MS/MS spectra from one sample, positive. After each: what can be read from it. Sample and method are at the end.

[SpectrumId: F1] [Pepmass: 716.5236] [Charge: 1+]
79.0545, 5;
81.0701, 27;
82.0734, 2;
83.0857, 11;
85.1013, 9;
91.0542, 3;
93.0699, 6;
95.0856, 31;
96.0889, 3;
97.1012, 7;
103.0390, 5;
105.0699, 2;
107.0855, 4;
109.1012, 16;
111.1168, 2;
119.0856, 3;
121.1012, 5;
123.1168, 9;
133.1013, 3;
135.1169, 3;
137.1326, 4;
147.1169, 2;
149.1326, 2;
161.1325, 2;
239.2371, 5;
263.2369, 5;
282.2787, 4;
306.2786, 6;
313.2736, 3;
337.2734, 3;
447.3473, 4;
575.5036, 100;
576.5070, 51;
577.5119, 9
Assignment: [M+H]+ of PE 34:2, C39H74NO8P (rule-based lipid annotation). Only the total of carbons and double bonds is known. Elutes at 331 s.

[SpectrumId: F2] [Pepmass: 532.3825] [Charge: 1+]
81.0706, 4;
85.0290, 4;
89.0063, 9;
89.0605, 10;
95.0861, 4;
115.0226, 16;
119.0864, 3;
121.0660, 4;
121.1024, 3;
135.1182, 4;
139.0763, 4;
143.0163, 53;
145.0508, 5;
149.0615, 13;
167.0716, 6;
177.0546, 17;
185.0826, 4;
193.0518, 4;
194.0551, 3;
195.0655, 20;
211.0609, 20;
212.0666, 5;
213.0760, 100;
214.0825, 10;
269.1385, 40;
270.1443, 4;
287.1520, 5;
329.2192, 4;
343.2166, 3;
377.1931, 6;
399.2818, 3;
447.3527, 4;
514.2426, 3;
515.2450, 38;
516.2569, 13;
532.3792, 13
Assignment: No annotation. Elutes at 348 s.

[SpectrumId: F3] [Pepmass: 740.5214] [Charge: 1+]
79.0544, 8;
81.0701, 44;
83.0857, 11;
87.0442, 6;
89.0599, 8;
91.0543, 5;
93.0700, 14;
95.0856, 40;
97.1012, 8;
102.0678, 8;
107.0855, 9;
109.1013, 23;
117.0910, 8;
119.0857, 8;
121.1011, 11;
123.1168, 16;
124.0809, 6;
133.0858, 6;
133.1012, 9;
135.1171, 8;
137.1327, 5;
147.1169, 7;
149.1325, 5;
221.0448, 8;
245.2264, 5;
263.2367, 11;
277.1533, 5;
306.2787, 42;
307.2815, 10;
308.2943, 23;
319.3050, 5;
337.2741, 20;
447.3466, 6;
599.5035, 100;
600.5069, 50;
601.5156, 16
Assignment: Ion formula C41H75NO8P+; adduct and structure open. Likely class: Glycerophospholipids. Confidence 1.00. Elutes at 352 s.

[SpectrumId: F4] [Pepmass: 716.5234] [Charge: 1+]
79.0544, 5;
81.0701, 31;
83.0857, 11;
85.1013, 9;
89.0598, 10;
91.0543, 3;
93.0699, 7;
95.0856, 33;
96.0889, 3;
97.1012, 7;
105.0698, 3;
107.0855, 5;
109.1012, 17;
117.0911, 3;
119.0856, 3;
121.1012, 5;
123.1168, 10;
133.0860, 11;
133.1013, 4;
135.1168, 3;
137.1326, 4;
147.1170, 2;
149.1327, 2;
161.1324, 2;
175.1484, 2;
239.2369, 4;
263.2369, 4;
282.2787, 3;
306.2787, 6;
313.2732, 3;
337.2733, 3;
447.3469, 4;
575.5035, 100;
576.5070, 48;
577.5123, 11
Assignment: phosphatidylethanolamine; PE 34:2; C39H74NO8P; [M+H]+. Elutes at 337 s.

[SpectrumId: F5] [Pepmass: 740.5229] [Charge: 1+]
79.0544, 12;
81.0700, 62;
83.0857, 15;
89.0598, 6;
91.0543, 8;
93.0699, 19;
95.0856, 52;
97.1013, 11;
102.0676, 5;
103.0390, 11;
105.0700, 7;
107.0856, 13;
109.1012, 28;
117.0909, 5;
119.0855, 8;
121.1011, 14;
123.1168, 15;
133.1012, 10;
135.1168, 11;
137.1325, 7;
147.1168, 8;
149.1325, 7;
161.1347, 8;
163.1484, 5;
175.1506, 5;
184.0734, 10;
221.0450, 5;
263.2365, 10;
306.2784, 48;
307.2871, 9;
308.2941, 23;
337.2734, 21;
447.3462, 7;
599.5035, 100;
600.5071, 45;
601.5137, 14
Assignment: Peaks explained: 599.5035 C39H67O4+, 308.2941 C20H38NO+, 306.2784 C20H36NO+, 109.1012 C8H13+, 95.0856 C7H11+, 81.0700 C6H9+. Ion formula C41H75NO8P+; adduct and structure open. Likely class: Glycerophospholipids. Confidence 0.99. Elutes at 346 s.

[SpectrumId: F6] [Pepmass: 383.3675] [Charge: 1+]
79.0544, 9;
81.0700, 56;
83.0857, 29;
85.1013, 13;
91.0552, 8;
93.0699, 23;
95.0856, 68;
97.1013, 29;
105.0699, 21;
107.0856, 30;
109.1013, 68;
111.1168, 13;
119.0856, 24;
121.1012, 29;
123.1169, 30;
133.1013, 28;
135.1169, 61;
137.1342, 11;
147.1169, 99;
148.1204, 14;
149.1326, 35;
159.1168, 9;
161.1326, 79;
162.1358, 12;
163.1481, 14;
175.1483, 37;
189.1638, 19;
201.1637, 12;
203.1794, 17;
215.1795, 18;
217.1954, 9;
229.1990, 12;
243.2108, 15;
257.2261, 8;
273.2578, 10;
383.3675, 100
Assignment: Ion formula C28H47+; adduct and structure open. Likely class: Steroids and steroid derivatives. Confidence 1.00. Elutes at 333 s.
Possible structures (probability): Campesterol, CC(C)C(C)CCC(C)C1CCC2C3CC=C4CC(O)CCC4(C)C3CCC12C as [M+H-H2O]+ (26%); 6alpha-hydroxycampestanol, CC(C)C(C)CCC(C)C1CCC2C3CC(O)C4CC(O)CCC4(C)C3CCC12C as [M+H-2H2O]+ (4%); something else (70%)

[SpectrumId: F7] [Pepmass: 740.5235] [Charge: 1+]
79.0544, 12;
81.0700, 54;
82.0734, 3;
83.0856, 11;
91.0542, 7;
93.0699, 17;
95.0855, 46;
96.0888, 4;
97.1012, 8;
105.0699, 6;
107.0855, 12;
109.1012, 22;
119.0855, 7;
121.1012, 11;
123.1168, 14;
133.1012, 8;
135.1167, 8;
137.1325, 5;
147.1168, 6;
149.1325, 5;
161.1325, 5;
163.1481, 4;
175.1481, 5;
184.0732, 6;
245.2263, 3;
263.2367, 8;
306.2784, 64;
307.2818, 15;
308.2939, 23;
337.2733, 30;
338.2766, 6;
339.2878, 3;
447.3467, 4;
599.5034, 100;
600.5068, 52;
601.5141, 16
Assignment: Peaks explained: 599.5034 C39H67O4+, 306.2784 C20H36NO+, 95.0855 C7H11+, 81.0700 C6H9+. Ion formula C41H75NO8P+; adduct and structure open. Likely class: Glycerophospholipids. Confidence 1.00. Elutes at 328 s.

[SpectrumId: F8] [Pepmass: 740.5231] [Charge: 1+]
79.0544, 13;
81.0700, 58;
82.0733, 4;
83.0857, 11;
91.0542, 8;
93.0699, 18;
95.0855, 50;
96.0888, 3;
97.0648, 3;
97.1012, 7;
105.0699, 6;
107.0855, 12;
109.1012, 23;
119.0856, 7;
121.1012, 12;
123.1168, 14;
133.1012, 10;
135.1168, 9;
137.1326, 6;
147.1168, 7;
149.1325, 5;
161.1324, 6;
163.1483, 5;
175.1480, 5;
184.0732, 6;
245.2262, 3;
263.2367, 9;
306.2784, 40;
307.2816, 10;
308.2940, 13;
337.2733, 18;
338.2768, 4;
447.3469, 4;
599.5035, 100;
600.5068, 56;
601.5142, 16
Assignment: Ion formula C41H75NO8P+; adduct and structure open. Likely class: Glycerophospholipids. Confidence 1.00. Elutes at 334 s.

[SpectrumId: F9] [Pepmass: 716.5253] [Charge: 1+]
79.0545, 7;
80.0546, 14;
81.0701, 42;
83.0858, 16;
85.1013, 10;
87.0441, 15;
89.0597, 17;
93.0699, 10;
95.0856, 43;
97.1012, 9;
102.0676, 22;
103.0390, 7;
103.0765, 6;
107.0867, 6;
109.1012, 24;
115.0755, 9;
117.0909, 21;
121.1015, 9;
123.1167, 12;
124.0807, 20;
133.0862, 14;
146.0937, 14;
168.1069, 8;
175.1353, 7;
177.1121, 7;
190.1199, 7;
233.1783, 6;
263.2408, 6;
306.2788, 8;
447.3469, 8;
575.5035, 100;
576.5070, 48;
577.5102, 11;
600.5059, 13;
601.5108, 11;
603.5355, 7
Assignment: Peaks explained: 575.5035 C37H67O4+, 95.0856 C7H11+, 81.0701 C6H9+. phosphatidylethanolamine; PE 34:2; C39H74NO8P; [M+H]+. Only the total of carbons and double bonds is known. Elutes at 355 s.

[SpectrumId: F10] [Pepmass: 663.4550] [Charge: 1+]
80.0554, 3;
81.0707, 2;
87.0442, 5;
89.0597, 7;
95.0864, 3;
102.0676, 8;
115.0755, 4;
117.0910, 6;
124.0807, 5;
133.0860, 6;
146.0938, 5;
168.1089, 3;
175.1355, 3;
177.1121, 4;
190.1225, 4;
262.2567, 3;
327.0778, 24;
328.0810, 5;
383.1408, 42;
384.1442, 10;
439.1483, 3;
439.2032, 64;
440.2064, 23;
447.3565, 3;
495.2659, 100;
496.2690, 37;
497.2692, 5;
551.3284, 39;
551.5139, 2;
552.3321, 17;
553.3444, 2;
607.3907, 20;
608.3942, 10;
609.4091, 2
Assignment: Losses: C4H8 (butene) to 607.3907. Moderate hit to Tris(2,4-di-tert-butylphenyl)phosphate, CC(C)(C)c1ccc(OP(=O)(Oc2ccc(C(C)(C)C)cc2C(C)(C)C)Oc2ccc(C(C)(C)C)cc2C(C)(C)C)c(C(C)(C)C)c1; C42H63O4P as [M+H]+. The formula is firmer than the structure. Belongs to Organic phosphoric acids and derivatives. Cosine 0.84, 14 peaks. Elutes at 363 s.

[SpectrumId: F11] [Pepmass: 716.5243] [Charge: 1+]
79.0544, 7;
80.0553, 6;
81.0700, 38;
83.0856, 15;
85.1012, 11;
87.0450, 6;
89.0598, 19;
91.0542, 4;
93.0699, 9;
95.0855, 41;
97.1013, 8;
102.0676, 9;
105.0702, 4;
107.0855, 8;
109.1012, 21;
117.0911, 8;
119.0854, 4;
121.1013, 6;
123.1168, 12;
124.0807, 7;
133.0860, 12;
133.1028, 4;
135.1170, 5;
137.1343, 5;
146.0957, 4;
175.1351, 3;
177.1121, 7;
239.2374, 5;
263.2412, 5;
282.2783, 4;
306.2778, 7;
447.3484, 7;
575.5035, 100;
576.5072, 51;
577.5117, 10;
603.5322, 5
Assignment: Main product ions: 575.5035 C37H67O4+, 123.1168 C9H15+, 109.1012 C8H13+, 95.0855 C7H11+, 83.0856 C6H11+, 81.0700 C6H9+. Fragments are those of a phosphatidylethanolamine. Mass fits PE 34:2, C39H74NO8P, as [M+H]+. Elutes at 343 s.

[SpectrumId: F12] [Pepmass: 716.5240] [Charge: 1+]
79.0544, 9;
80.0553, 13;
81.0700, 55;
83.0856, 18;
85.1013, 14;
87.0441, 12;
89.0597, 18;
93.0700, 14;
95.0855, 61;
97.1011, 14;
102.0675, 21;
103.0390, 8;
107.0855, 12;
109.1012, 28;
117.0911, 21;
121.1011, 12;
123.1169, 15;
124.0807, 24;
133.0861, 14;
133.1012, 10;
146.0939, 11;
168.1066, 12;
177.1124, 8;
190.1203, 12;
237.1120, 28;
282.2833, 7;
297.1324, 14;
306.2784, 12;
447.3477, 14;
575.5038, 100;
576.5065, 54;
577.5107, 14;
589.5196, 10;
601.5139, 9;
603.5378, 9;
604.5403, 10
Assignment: Fragments: 575.5038 C37H67O4+, 95.0855 C7H11+. phosphatidylethanolamine; PE 34:2; C39H74NO8P; [M+H]+. Elutes at 349 s.

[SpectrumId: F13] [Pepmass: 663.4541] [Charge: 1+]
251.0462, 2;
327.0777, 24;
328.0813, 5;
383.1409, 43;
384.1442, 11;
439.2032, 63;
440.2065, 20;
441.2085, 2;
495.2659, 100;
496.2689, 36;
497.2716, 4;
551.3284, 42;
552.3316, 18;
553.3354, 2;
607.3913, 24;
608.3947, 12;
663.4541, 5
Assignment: Fragment formulas: 607.3913 C38H56O4P+, 551.3284 C34H48O4P+, 495.2659 C30H40O4P+, 439.2032 C26H32O4P+, 383.1409 C22H24O4P+, 327.0777 C18H16O4P+. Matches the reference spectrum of Tris(2,4-di-tert-butylphenyl)phosphate. Formula C42H63O4P, ion [M+H]+, structure CC(C)(C)c1ccc(OP(=O)(Oc2ccc(C(C)(C)C)cc2C(C)(C)C)Oc2ccc(C(C)(C)C)cc2C(C)(C)C)c(C(C)(C)C)c1. (Organic acids and derivatives / Organic phosphoric acids and derivatives). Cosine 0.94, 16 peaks. Elutes at 357 s.

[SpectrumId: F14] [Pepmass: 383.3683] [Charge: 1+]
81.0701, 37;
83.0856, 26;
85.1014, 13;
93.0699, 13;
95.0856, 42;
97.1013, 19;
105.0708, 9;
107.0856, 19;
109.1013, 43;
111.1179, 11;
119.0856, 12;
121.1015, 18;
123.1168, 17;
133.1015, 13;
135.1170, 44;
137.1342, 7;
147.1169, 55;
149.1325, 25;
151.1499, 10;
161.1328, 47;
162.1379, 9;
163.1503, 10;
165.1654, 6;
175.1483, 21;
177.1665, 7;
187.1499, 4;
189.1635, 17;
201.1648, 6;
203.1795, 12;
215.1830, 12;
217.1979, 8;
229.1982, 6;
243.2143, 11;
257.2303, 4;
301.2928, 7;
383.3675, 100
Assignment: Ion formula C28H47+; adduct and structure open. Likely class: Steroids and steroid derivatives. Confidence 1.00. Elutes at 328 s.
Possible structures (probability): Campesterol, CC(C)C(C)CCC(C)C1CCC2C3CC=C4CC(O)CCC4(C)C3CCC12C as [M+H-H2O]+ (26%); 6alpha-hydroxycampestanol, CC(C)C(C)CCC(C)C1CCC2C3CC(O)C4CC(O)CCC4(C)C3CCC12C as [M+H-2H2O]+ (4%); something else (70%)

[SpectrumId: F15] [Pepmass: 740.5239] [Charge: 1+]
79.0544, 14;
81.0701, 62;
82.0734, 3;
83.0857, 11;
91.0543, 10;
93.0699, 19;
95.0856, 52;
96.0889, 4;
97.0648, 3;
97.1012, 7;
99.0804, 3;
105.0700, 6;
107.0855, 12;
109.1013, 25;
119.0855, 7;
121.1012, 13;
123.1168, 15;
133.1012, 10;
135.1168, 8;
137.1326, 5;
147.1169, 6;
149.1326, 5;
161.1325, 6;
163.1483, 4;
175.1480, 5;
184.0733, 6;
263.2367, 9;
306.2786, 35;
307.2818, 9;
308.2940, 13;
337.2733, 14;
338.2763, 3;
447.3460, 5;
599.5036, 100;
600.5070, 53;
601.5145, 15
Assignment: Ion formula C41H75NO8P+; adduct and structure open. Likely class: Glycerophospholipids. Confidence 1.00. Elutes at 340 s.

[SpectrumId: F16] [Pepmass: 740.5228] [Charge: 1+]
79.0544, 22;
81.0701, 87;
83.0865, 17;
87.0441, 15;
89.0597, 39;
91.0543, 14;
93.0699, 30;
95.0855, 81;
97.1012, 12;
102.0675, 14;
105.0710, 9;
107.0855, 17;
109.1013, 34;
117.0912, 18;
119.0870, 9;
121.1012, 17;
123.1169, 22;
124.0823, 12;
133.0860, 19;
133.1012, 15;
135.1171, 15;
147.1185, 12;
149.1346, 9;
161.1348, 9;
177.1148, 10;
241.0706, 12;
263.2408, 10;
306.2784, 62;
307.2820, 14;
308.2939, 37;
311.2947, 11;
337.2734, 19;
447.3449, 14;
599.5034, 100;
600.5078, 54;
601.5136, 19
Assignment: Ion formula C41H75NO8P+; adduct and structure open. Likely class: Glycerophospholipids. Confidence 1.00. Elutes at 359 s.

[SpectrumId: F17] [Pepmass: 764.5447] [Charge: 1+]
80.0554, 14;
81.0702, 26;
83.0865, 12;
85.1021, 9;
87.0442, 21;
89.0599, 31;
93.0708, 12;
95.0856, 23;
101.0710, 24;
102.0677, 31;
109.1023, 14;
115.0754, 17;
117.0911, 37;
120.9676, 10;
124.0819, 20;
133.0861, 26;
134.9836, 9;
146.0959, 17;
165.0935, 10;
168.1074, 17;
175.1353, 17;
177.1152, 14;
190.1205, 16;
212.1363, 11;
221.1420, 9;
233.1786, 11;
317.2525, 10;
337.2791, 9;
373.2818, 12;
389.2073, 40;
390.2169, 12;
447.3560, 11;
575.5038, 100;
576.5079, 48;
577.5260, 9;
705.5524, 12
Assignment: PG 34:2, C40H75O10P, [M+NH4]+; phosphatidylglycerol (or its isomer BMP) by its class-specific fragments. Elutes at 366 s.

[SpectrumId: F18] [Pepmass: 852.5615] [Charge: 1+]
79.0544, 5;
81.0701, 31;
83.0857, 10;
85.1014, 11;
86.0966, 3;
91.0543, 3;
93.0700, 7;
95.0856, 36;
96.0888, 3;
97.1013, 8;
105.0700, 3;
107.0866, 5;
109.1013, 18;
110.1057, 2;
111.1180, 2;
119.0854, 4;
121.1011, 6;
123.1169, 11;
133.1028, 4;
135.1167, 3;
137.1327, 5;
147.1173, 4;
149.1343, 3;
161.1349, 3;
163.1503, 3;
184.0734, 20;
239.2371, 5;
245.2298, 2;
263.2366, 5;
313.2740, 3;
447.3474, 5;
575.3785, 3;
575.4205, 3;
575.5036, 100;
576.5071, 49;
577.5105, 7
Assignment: Fragments: 575.5036 C37H67O4+, 123.1169 C9H15+, 109.1013 C8H13+, 95.0856 C7H11+, 85.1014 C6H13+, 81.0701 C6H9+. phosphatidylinositol; PI 34:2; C43H79O13P; [M+NH4]+. Sum composition; the individual chains are not resolved. Elutes at 335 s.

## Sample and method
Sample origin: Zea mays
MS platform: Q-Exactive
Preparation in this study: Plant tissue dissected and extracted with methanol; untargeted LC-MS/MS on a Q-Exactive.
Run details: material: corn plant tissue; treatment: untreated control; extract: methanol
Study: Corn-Bacillus Interaction V
